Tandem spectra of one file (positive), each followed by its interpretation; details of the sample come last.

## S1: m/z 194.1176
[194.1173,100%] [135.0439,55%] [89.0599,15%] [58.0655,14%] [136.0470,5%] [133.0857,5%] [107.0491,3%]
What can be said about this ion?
Ion formula C11H16NO2+; adduct and structure open. Confidence 1.00. RT 5.0 min.
Possible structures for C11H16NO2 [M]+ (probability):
(4-carboxyphenyl)methyl-trimethylazanium, C[N+](C)(C)Cc1ccc(C(=O)O)cc1: 15%
something else: 85%
Fragment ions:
58.0655: C3H8N+
107.0491: C7H7O+ (C4H9NO lost)
135.0439: C8H7O2+ (C3H9N lost)
194.1173: precursor

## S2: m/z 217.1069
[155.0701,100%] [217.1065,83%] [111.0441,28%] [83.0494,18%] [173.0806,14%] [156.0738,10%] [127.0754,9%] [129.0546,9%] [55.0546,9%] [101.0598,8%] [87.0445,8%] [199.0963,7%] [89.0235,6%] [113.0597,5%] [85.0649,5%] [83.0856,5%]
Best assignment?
Ion formula C10H17O5+; adduct and structure open. Confidence 0.90. RT 5.3 min.
Fragment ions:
55.0546: C4H7+
83.0494: C5H7O+
83.0856: C6H11+
85.0649: C5H9O+
87.0445: C4H7O2+
89.0235: C3H5O3+
101.0598: C5H9O2+
111.0441: C6H7O2+
113.0597: C6H9O2+
127.0754: C7H11O2+ (C3H6O3 lost)
129.0546: C6H9O3+ (C4H8O2 lost)
155.0701: C8H11O3+ (C2H6O2 lost)
173.0806: C8H13O4+ (C2H4O lost)
199.0963: C10H15O4+ (H2O lost)
217.1065: precursor

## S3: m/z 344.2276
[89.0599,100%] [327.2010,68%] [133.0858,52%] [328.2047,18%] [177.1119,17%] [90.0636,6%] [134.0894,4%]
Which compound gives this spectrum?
Best structure, with high confidence: heptaethylene glycol, OCCOCCOCCOCCOCCOCCOCCO (C14H30O8, [M+NH4]+). Class: Organooxygen compounds. Confidence 0.96. RT 5.3 min.
Possible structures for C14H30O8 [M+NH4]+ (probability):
heptaethylene glycol, OCCOCCOCCOCCOCCOCCOCCO: 96%
something else: 4%
Fragment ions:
89.0599: C4H9O2+ (*CCOCCO)
133.0858: C6H13O3+ (*CCOCCOCCO)
177.1119: C8H17O4+ (*CCOCCOCCOCCO)
327.2010: C14H31O8+ (NH3 lost)

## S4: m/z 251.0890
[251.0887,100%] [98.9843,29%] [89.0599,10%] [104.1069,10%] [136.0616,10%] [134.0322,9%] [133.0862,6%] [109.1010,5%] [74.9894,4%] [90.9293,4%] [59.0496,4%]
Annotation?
Likely formula C11H16O5 ([M+Na]+, ion C11H16NaO5+). This ion alone may not settle the call. Confidence 0.92. RT 5.0 min.
Fragment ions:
59.0496: C3H7O+
89.0599: C4H9O2+
109.1010: C8H13+
133.0862: C6H13O3+
251.0887: precursor

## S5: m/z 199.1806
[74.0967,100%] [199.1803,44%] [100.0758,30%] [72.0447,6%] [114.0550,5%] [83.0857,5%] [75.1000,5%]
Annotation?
Likely formula C11H22N2O ([M+H]+, ion C11H23N2O+). Class: Organic carbonic acids and derivatives. Confidence 0.96. RT 5.1 min.
Possible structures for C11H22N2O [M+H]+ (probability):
3-cyclohexyl-1,1-diethylurea, CCN(CC)C(=O)NC1CCCCC1: 20%
something else: 80%
Fragment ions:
72.0447: C3H6NO+
74.0967: C4H12N+
83.0857: C6H11+
100.0758: C5H10NO+ (C6H13N lost)
199.1803: precursor

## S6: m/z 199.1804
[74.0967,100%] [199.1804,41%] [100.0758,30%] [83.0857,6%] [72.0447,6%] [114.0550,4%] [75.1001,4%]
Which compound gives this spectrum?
Likely formula C11H22N2O ([M+H]+, ion C11H23N2O+). Class: Organic carbonic acids and derivatives. Confidence 0.96. RT 5.3 min.
Possible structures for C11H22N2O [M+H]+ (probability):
3-cyclohexyl-1,1-diethylurea, CCN(CC)C(=O)NC1CCCCC1: 20%
something else: 80%
Fragment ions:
72.0447: C3H6NO+
74.0967: C4H12N+
83.0857: C6H11+
100.0758: C5H10NO+ (C6H13N lost)
199.1804: precursor

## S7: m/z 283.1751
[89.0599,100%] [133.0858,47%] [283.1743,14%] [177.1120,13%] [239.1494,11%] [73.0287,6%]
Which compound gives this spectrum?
Ion formula C12H27O7+; adduct and structure open. Confidence 1.00. RT 5.0 min.
Fragment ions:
73.0287: C3H5O2+
89.0599: C4H9O2+
133.0858: C6H13O3+
177.1120: C8H17O4+
239.1494: C10H23O6+ (C2H4O lost)
283.1743: precursor

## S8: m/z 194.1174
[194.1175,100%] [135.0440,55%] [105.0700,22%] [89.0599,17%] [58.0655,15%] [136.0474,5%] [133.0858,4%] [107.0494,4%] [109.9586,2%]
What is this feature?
Ion formula C11H16NO2+; adduct and structure open. Confidence 1.00. RT 5.2 min.
Possible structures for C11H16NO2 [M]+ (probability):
(4-carboxyphenyl)methyl-trimethylazanium, C[N+](C)(C)Cc1ccc(C(=O)O)cc1: 23%
something else: 77%
Fragment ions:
58.0655: C3H8N+
105.0700: C8H9+ (C3H7NO2 lost)
107.0494: C7H7O+ (C4H9NO lost)
135.0440: C8H7O2+ (C3H9N lost)
194.1175: precursor

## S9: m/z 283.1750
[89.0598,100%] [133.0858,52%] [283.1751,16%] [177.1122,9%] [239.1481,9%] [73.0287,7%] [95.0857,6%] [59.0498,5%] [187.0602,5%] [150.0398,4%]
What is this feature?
Hexaethylene glycol, C12H26O7, [M+H]+, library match (level 2). SMILES C(CO)OCCOCCOCCOCCOCCO. Belongs to Organic oxygen compounds > Organooxygen compounds. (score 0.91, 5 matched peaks). RT 5.2 min.
Fragment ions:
89.0598: C4H9O2+ (*CCOCCO)
133.0858: C6H13O3+ (*CCOCCOCCO)
177.1122: C8H17O4+ (*CCOCCOCCOCCO)
239.1481: C10H23O6+ (C2H4O lost)
283.1751: precursor

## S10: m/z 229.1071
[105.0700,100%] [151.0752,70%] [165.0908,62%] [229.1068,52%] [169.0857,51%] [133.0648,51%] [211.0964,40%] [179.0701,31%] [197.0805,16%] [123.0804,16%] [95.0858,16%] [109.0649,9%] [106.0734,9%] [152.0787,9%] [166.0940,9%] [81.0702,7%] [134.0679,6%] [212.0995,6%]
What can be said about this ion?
Ion formula C11H17O5+; adduct and structure open. Confidence 1.00. RT 5.0 min.
Fragment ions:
81.0702: C6H9+
95.0858: C7H11+
105.0700: C8H9+
109.0649: C7H9O+
123.0804: C8H11O+
133.0648: C9H9O+ (C2H8O4 lost)
151.0752: C9H11O2+ (C2H6O3 lost)
165.0908: C10H13O2+ (CH2O2 + H2O lost)
169.0857: C9H13O3+ (C2H4O2 lost)
179.0701: C10H11O3+ (CH6O2 lost)
197.0805: C10H13O4+ (CH4O lost)
211.0964: C11H15O4+ (H2O lost)
229.1068: precursor

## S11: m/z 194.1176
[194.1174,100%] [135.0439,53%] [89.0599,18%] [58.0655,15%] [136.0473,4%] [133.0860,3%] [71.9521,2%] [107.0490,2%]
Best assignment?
Ion formula C11H16NO2+; adduct and structure open. Confidence 1.00. RT 5.3 min.
Possible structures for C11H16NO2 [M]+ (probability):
(4-carboxyphenyl)methyl-trimethylazanium, C[N+](C)(C)Cc1ccc(C(=O)O)cc1: 15%
something else: 85%
Fragment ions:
58.0655: C3H8N+
107.0490: C7H7O+ (C4H9NO lost)
135.0439: C8H7O2+ (C3H9N lost)
194.1174: precursor

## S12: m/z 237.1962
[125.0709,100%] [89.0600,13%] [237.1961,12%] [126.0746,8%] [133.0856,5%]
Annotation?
Likely formula C14H24N2O ([M+H]+, ion C14H25N2O+). Confidence 0.96. RT 5.1 min.
Fragment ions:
125.0709: C6H9N2O+
237.1961: precursor

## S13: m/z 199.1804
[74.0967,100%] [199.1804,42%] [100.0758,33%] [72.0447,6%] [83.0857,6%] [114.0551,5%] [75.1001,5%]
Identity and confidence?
Likely formula C11H22N2O ([M+H]+, ion C11H23N2O+). Class: Organic carbonic acids and derivatives. Confidence 0.96. RT 5.2 min.
Possible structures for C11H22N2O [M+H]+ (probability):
3-cyclohexyl-1,1-diethylurea, CCN(CC)C(=O)NC1CCCCC1: 20%
something else: 80%
Fragment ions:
72.0447: C3H6NO+
74.0967: C4H12N+
83.0857: C6H11+
100.0758: C5H10NO+ (C6H13N lost)
199.1804: precursor

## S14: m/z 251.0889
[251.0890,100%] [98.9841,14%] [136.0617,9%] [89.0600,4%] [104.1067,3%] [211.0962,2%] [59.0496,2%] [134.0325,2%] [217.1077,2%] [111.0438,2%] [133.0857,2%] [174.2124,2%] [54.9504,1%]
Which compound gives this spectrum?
Likely formula C11H16O5 ([M+Na]+, ion C11H16NaO5+). This ion alone may not settle the call. Confidence 0.91. RT 5.3 min.
Fragment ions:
59.0496: C3H7O+
89.0600: C4H9O2+
111.0438: C6H7O2+
133.0857: C6H13O3+
211.0962: C11H15O4+ (HNaO lost)
251.0890: precursor

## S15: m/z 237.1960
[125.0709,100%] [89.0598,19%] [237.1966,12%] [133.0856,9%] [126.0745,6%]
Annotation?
Likely formula C14H24N2O ([M+H]+, ion C14H25N2O+). Confidence 0.94. RT 5.3 min.
Fragment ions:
125.0709: C6H9N2O+
237.1966: precursor

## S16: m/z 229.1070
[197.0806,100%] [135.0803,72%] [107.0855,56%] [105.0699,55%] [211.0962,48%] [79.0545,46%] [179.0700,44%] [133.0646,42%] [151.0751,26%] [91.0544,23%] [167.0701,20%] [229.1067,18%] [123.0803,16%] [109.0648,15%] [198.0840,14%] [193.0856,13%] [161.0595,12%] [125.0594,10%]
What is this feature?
Likely formula C11H16O5 ([M+H]+, ion C11H17O5+). Confidence 0.98. RT 5.3 min.
Fragment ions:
79.0545: C6H7+
91.0544: C7H7+
105.0699: C8H9+
107.0855: C8H11+
109.0648: C7H9O+
123.0803: C8H11O+
125.0594: C7H9O2+
133.0646: C9H9O+ (C2H8O4 lost)
135.0803: C9H11O+ (C2H6O4 lost)
151.0751: C9H11O2+ (C2H6O3 lost)
161.0595: C10H9O2+ (CH8O3 lost)
167.0701: C9H11O3+ (C2H6O2 lost)
179.0700: C10H11O3+ (CH6O2 lost)
193.0856: C11H13O3+ (2 H2O lost)
197.0806: C10H13O4+ (CH4O lost)
211.0962: C11H15O4+ (H2O lost)
229.1067: precursor

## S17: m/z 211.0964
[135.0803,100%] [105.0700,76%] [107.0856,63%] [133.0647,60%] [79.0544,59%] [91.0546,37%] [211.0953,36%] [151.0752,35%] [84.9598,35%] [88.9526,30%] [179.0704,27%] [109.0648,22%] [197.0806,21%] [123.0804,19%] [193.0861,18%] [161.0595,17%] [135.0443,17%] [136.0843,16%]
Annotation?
Ion formula C11H15O4+; adduct and structure open. Confidence 1.00. RT 5.2 min.
Fragment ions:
79.0544: C6H7+
91.0546: C7H7+
105.0700: C8H9+
107.0856: C8H11+
109.0648: C7H9O+
123.0804: C8H11O+ (C3H4O3 lost)
133.0647: C9H9O+ (C2H6O3 lost)
135.0443: C8H7O2+ (C3H8O2 lost)
135.0803: C9H11O+ (C2H4O3 lost)
151.0752: C9H11O2+ (C2H4O2 lost)
161.0595: C10H9O2+ (CH6O2 lost)
179.0704: C10H11O3+ (CH4O lost)
193.0861: C11H13O3+ (H2O lost)
197.0806: C10H13O4+ (CH2 lost)
211.0953: precursor

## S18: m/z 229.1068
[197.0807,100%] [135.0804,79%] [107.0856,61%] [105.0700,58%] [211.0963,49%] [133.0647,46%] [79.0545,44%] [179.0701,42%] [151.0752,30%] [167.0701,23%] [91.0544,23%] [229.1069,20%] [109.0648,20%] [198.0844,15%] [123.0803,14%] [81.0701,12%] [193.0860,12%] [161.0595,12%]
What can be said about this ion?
Likely formula C11H16O5 ([M+H]+, ion C11H17O5+). Confidence 0.98. RT 5.2 min.
Fragment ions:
79.0545: C6H7+
81.0701: C6H9+
91.0544: C7H7+
105.0700: C8H9+
107.0856: C8H11+
109.0648: C7H9O+
123.0803: C8H11O+
133.0647: C9H9O+ (C2H8O4 lost)
135.0804: C9H11O+ (C2H6O4 lost)
151.0752: C9H11O2+ (C2H6O3 lost)
161.0595: C10H9O2+ (CH8O3 lost)
167.0701: C9H11O3+ (C2H6O2 lost)
179.0701: C10H11O3+ (CH6O2 lost)
193.0860: C11H13O3+ (2 H2O lost)
197.0807: C10H13O4+ (CH4O lost)
211.0963: C11H15O4+ (H2O lost)
229.1069: precursor

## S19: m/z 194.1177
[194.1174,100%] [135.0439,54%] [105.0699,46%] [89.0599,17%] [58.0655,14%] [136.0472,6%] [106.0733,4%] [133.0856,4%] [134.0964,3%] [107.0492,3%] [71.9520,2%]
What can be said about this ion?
Likely formula C11H15NO2 ([M+H]+, ion C11H16NO2+). Confidence 0.93. RT 5.1 min.
Fragment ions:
58.0655: C3H8N+
105.0699: C8H9+ (C3H7NO2 lost)
107.0492: C7H7O+ (C4H9NO lost)
134.0964: C9H12N+ (C2H4O2 lost)
135.0439: C8H7O2+ (C3H9N lost)
194.1174: precursor

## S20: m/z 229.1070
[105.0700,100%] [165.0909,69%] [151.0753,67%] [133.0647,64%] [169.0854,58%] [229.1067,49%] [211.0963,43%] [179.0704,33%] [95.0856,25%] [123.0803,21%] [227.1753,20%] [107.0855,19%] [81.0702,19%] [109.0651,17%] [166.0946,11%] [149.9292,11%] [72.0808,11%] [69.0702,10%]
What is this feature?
Likely formula C11H16O5 ([M+H]+, ion C11H17O5+). Confidence 0.95. RT 5.1 min.
Possible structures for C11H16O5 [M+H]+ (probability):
COC(=O)C1C(=O)OCC2C(C)CC(O)C12: 4%
COC1OC2(C)C(O)CC3C1COC(=O)C32: 4%
COC(=O)C1COC(=O)C2C(C)C(O)CC12: 3%
something else: 89%
Fragment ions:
69.0702: C5H9+
81.0702: C6H9+
95.0856: C7H11+
105.0700: C8H9+
107.0855: C8H11+
109.0651: C7H9O+
123.0803: C8H11O+
133.0647: C9H9O+ (C2H8O4 lost)
151.0753: C9H11O2+ (C2H6O3 lost)
165.0909: C10H13O2+ (CH2O2 + H2O lost)
169.0854: C9H13O3+ (C2H4O2 lost)
179.0704: C10H11O3+ (CH6O2 lost)
211.0963: C11H15O4+ (H2O lost)
229.1067: precursor

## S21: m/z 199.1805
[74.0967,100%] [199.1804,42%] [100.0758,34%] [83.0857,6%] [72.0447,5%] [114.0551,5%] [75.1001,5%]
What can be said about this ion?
Likely formula C11H22N2O ([M+H]+, ion C11H23N2O+). Confidence 0.95. RT 5.2 min.
Possible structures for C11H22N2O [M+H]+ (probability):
3-cyclohexyl-1,1-diethylurea, CCN(CC)C(=O)NC1CCCCC1: 20%
something else: 80%
Fragment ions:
72.0447: C3H6NO+
74.0967: C4H12N+
83.0857: C6H11+
100.0758: C5H10NO+ (C6H13N lost)
199.1804: precursor

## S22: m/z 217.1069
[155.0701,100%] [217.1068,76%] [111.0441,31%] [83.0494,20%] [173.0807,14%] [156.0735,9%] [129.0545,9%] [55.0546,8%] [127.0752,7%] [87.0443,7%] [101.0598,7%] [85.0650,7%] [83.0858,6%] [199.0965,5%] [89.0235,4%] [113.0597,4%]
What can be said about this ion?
Ion formula C10H17O5+; adduct and structure open. Confidence 0.90. RT 5.2 min.
Fragment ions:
55.0546: C4H7+
83.0494: C5H7O+
83.0858: C6H11+
85.0650: C5H9O+
87.0443: C4H7O2+
89.0235: C3H5O3+
101.0598: C5H9O2+
111.0441: C6H7O2+
113.0597: C6H9O2+
127.0752: C7H11O2+ (C3H6O3 lost)
129.0545: C6H9O3+ (C4H8O2 lost)
155.0701: C8H11O3+ (C2H6O2 lost)
173.0807: C8H13O4+ (C2H4O lost)
199.0965: C10H15O4+ (H2O lost)
217.1068: precursor

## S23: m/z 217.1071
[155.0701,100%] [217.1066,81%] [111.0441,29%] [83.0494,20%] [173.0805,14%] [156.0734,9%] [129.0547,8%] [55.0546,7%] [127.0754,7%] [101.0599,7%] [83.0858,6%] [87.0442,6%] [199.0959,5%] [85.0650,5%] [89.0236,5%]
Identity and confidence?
Ion formula C10H17O5+; adduct and structure open. Confidence 0.90. RT 5.1 min.
Fragment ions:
55.0546: C4H7+
83.0494: C5H7O+
83.0858: C6H11+
85.0650: C5H9O+
87.0442: C4H7O2+
89.0236: C3H5O3+
101.0599: C5H9O2+
111.0441: C6H7O2+
127.0754: C7H11O2+ (C3H6O3 lost)
129.0547: C6H9O3+ (C4H8O2 lost)
155.0701: C8H11O3+ (C2H6O2 lost)
173.0805: C8H13O4+ (C2H4O lost)
199.0959: C10H15O4+ (H2O lost)
217.1066: precursor

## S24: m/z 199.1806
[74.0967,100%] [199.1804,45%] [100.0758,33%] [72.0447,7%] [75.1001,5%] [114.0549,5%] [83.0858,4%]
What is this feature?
Likely formula C11H22N2O ([M+H]+, ion C11H23N2O+). Class: Organic carbonic acids and derivatives. Confidence 0.96. RT 5.0 min.
Possible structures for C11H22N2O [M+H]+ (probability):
3-cyclohexyl-1,1-diethylurea, CCN(CC)C(=O)NC1CCCCC1: 20%
something else: 80%
Fragment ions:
72.0447: C3H6NO+
74.0967: C4H12N+
83.0858: C6H11+
100.0758: C5H10NO+ (C6H13N lost)
199.1804: precursor

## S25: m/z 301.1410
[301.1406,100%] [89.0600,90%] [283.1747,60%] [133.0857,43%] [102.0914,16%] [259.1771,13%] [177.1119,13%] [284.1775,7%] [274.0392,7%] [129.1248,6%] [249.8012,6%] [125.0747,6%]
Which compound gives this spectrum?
Unknown. RT 5.1 min.

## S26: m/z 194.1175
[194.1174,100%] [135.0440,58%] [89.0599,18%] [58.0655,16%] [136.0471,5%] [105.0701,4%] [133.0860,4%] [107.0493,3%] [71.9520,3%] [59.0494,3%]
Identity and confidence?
Ion formula C11H16NO2+; adduct and structure open. Confidence 1.00. RT 5.2 min.
Possible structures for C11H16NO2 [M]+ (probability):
(4-carboxyphenyl)methyl-trimethylazanium, C[N+](C)(C)Cc1ccc(C(=O)O)cc1: 15%
something else: 85%
Fragment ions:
58.0655: C3H8N+
59.0494: C3H7O+
105.0701: C8H9+ (C3H7NO2 lost)
107.0493: C7H7O+ (C4H9NO lost)
135.0440: C8H7O2+ (C3H9N lost)
194.1174: precursor

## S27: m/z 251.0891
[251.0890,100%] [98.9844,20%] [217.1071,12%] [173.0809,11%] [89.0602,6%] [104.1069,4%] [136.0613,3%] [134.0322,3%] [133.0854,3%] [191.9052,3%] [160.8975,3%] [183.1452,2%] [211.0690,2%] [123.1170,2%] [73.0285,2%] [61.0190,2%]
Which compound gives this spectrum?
Likely formula C11H16O5 ([M+Na]+, ion C11H16NaO5+). This ion alone may not settle the call. Confidence 0.91. RT 5.2 min.
Fragment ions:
73.0285: C3H5O2+
89.0602: C4H9O2+
123.1170: C9H15+
133.0854: C6H13O3+
173.0809: C8H13O4+ (C3H3NaO lost)
251.0890: precursor

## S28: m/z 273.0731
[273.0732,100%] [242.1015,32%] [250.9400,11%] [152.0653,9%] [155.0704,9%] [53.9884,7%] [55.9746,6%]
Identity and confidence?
No confident match or formula. RT 5.2 min.

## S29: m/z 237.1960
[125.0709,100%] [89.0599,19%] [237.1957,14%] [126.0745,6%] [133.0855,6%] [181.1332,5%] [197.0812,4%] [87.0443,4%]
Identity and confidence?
Likely formula C14H24N2O ([M+H]+, ion C14H25N2O+). Confidence 0.95. RT 5.3 min.
Fragment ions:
125.0709: C6H9N2O+
181.1332: C10H17N2O+ (C4H8 lost)
237.1957: precursor

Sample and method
Organism or sample type: Mitragyna speciosa
MS platform: Q Exactive Plus
Material: leaf
Strain: red vein
Method: positive mode, Q Exactive Plus
Project: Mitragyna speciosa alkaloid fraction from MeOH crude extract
Keywords: Natural Product
